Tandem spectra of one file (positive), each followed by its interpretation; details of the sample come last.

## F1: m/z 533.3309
156.0770|1.00 C6H10N3O2+;110.0715|0.63 C5H8N3+;533.3305|0.20 precursor;253.0937|0.13;95.0857|0.10 C7H11+;271.1030|0.10;109.1014|0.09 C8H13+;254.0776|0.09;515.3230|0.05 C28H43N4O5+ (loss of H2O);107.0856|0.05 C8H11+;93.0701|0.04 C7H9+;229.1442|0.04;147.1169|0.04 C11H15+;142.9485|0.04;88.0395|0.04;225.0996|0.03;67.0546|0.03 C5H7+;69.0704|0.03
Annotation: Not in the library, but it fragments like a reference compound (CC(CCC(=O)NCC(=O)O)C1CCC2C3C(O)CC4CC(NC(Cc5cnc[nH]5)C(=O)O)CCC4(C)C3CCC12C) offset by -54.0470 = -C4H6. Ion C28H45N4O6+, neutral C28H44N4O6. The formula is firmer than the structure. RT 4.9 min.

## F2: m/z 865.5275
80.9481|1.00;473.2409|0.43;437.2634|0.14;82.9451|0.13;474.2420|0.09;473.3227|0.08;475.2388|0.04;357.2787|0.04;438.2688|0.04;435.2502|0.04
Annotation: Unknown. RT 5.0 min.

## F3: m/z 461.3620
119.0857|1.00 C9H11+;95.0858|0.76 C7H11+;177.1642|0.57;367.3011|0.52;81.0702|0.52 C6H9+;121.1014|0.51 C9H13+;107.0858|0.51 C8H11+;109.1013|0.49 C8H13+;97.0649|0.46 C6H9O+;159.1172|0.46 C12H15+;133.1013|0.46 C10H13+;149.0963|0.45 C10H13O+;189.1640|0.45 C14H21+;161.1328|0.42 C12H17+;173.1325|0.42 C13H17+;175.1484|0.42 C13H19+;147.1171|0.37 C11H15+;135.1170|0.35 C10H15+;425.3448|0.34;407.3309|0.33 C29H43O+ (loss of 3 H2O);443.3552|0.32 C29H47O3+ (loss of H2O);149.1328|0.30 C11H17+
Annotation: Level 3: related to the [M+H-H2O]+ ion of Protopanaxatriol, CC(C)=CCCC(C)(O)C1CCC2(C)C1C(O)CC1C3(C)CCC(O)C(C)(C)C3C(O)CC12C, with +O -CH2 (+1.9793 Da). That gives C29H49O4+. The formula is firmer than the structure. RT 5.0 min.

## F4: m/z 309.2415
277.2167|1.00 C18H29O2+ (loss of CH4O);121.1013|0.98 C9H13+;81.0702|0.90 C6H9+;123.0442|0.79;135.1169|0.76 C10H15+;95.0856|0.72 C7H11+;291.1953|0.57;93.0701|0.53 C7H9+;107.0857|0.48 C8H11+;67.0548|0.47 C5H7+;109.1014|0.42 C8H13+;69.0703|0.42 C5H9+;99.0805|0.41 C6H11O+;309.2421|0.40 precursor;133.1012|0.37 C10H13+;151.1123|0.36 C10H15O+;147.1169|0.33 C11H15+;277.1808|0.33;149.1328|0.30 C11H17+;55.0549|0.30 C4H7+;57.0705|0.28 C4H9+;59.0496|0.26
Annotation: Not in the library, but it fragments like FA 18:3;O offset by +14.0157 = +CH2. Likely C19H32O3, observed as [M+H]+. The link is tentative. RT 5.0 min.

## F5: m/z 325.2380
307.2267|1.00 C19H31O3+ (loss of H2O);279.2315|0.39 C18H31O2+ (loss of CH2O2);308.2303|0.30;95.0856|0.20 C7H11+;69.0703|0.19 C5H9+;81.0701|0.19 C6H9+;109.1014|0.16 C8H13+;121.1010|0.13 C9H13+;85.1014|0.12 C6H13+;83.0858|0.12 C6H11+;107.0857|0.11 C8H11+;195.1381|0.11 C12H19O2+;325.2369|0.11 precursor;93.0700|0.11 C7H9+;153.0913|0.10 C9H13O2+;57.0705|0.09 C4H9+;67.0547|0.09 C5H7+;111.1170|0.09 C8H15+;97.1011|0.09 C7H13+;123.1172|0.09 C9H15+;71.0860|0.08 C5H11+;135.1173|0.07 C10H15+
Annotation: Ion C19H33O4+, likely [M+H]+ of C19H32O4; structure open. RT 5.0 min.

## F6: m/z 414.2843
134.0449|1.00 C4H8NO4+;88.0395|0.48 C3H6NO2+;115.0755|0.38 C6H11O2+;70.0292|0.31 C3H4NO+;119.0857|0.28 C9H11+;62.0606|0.27 C2H8NO+;95.0858|0.24 C7H11+;81.0701|0.21 C6H9+;83.0857|0.17 C6H11+;350.2698|0.15 C21H36NO3+ (loss of CH2O2 + H2O);109.1012|0.13 C8H13+;116.0343|0.13 C4H6NO3+;97.1014|0.13 C7H13+;107.0859|0.12 C8H11+;299.2568|0.12 C18H35O3+;133.1015|0.11 C10H13+;123.1170|0.11 C9H15+;57.0705|0.11 C4H9+;121.1015|0.11 C9H13+;69.0703|0.10 C5H9+;159.0768|0.10;175.1126|0.10 C12H15O+
Annotation: Ion C22H40NO6+, likely [M+H]+ of C22H39NO6; structure open. Class: Carboxylic acids and derivatives. RT 5.1 min.

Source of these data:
Species: Mus musculus
Acquired on: Q Exactive
Preparation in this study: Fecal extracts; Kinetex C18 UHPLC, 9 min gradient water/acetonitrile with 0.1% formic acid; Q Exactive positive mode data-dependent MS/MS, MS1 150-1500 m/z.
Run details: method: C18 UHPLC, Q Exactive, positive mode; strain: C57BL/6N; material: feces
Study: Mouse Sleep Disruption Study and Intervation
